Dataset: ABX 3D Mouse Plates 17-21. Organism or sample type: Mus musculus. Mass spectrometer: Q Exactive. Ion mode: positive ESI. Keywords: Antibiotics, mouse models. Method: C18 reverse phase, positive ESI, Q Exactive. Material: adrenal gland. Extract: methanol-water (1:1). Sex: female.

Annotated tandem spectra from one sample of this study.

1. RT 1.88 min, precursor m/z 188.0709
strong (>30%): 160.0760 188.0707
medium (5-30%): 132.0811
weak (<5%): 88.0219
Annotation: Ion formula C11H10NO2+; adduct and structure open.
Peaks: 188.0707 = precursor | 160.0760 = C10H10NO+ | 132.0811 = C9H10N+

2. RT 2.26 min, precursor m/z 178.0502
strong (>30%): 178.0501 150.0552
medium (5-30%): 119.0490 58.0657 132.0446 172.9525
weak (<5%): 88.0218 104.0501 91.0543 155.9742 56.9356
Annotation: Ion formula C9H8NO3+; adduct and structure open.
Peaks: 178.0501 = precursor | 150.0552 = C8H8NO2+ | 132.0446 = C8H6NO+ | 119.0490 = C8H7O+ | 104.0501 = C7H6N+ | 91.0543 = C7H7+

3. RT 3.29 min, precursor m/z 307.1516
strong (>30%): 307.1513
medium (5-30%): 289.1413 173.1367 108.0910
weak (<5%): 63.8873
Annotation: Ion formula C15H24NaO5+; adduct and structure open.
Peaks: 307.1513 = precursor | 289.1413 = C15H22NaO4+

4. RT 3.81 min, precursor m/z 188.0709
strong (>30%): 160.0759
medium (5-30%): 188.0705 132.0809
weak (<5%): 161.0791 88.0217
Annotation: Ion formula C11H10NO2+; adduct and structure open.
Peaks: 188.0705 = precursor | 160.0759 = C10H10NO+ | 132.0809 = C9H10N+

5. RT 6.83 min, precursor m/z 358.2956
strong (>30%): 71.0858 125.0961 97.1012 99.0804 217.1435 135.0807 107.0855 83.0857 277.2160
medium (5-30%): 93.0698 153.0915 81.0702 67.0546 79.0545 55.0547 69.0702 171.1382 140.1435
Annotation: Ion formula C20H40NO4+; adduct and structure open. Likely class: Fatty Acyls.
Peaks: 277.2160 = C18H29O2+ | 217.1435 = C11H21O4+ | 171.1382 = C10H19O2+ | 153.0915 = C9H13O2+ | 140.1435 = C9H18N+ | 135.0807 = C9H11O+ | 125.0961 = C8H13O+ | 107.0855 = C8H11+ | 99.0804 = C6H11O+ | 97.1012 = C7H13+ | 93.0698 = C7H9+ | 83.0857 = C6H11+ | 81.0702 = C6H9+ | 79.0545 = C6H7+ | 71.0858 = C5H11+ | 69.0702 = C5H9+ | 67.0546 = C5H7+ | 55.0547 = C4H7+

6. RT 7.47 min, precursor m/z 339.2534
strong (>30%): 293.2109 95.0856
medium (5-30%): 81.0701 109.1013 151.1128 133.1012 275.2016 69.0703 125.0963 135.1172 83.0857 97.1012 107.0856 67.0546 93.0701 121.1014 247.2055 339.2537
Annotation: Likely formula C20H34O4 ([M+H]+, ion C20H35O4+).
Peaks: 339.2537 = precursor | 293.2109 = C18H29O3+ | 275.2016 = C18H27O2+ | 247.2055 = C17H27O+ | 151.1128 = C10H15O+ | 135.1172 = C10H15+ | 133.1012 = C10H13+ | 125.0963 = C8H13O+ | 121.1014 = C9H13+ | 109.1013 = C8H13+ | 107.0856 = C8H11+ | 97.1012 = C7H13+ | 95.0856 = C7H11+ | 93.0701 = C7H9+ | 83.0857 = C6H11+ | 81.0701 = C6H9+ | 69.0703 = C5H9+ | 67.0546 = C5H7+

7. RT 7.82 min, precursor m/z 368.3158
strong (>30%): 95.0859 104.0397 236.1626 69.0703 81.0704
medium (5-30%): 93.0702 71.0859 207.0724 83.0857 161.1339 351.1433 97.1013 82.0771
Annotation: Ion formula C22H42NO3+; adduct and structure open.
Peaks: 97.1013 = C7H13+ | 95.0859 = C7H11+ | 93.0702 = C7H9+ | 83.0857 = C6H11+ | 81.0704 = C6H9+ | 71.0859 = C5H11+ | 69.0703 = C5H9+

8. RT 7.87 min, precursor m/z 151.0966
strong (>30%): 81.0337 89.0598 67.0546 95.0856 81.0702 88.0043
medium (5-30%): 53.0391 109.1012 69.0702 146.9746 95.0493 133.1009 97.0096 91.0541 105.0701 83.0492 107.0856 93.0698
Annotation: Likely formula C6H14O4 ([M+H]+, ion C6H15O4+). Likely class: Organooxygen compounds.
Peaks: 89.0598 = C4H9O2+ | 83.0492 = C5H7O+ | 81.0337 = C5H5O+ | 69.0702 = C5H9+ | 67.0546 = C5H7+ | 53.0391 = C4H5+
Possible structures for C6H14O4 [M+H]+ (probability): Triethylene glycol, OCCOCCOCCO 0.47 | 1-[1-(1-hydroxyethoxy)ethoxy]ethanol, CC(O)OC(C)OC(C)O 0.06 | other 0.47
